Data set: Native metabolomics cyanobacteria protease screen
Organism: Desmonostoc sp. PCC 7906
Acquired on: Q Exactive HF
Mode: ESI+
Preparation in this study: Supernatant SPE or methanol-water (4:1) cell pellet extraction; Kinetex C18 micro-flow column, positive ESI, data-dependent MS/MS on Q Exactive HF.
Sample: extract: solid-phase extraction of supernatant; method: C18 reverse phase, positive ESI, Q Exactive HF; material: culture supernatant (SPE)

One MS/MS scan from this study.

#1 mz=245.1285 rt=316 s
strong (> 40 %):
110.0604 [C6H8NO+ loss of C8H9NO] / 200.1070 [C13H14NO+ loss of CH3NO] / 228.1020 [C14H14NO2+ loss of NH3]
medium (10–40 %):
70.0658 [C4H8N+ loss of C10H9NO2] / 82.0656 [C5H8N+ loss of C9H9NO2] / 91.0546 [C7H7+ loss of C7H10N2O2] / 127.0869 [C6H11N2O+ loss of C8H6O] / 132.0808 [C9H10N+ loss of C5H7NO2] / 245.1288 [C14H17N2O2+ (precursor)]
weak (≤ 10 %):
133.0646 [C9H9O+ loss of C5H8N2O]
-> Composition C14H17N2O2+; not identified further.
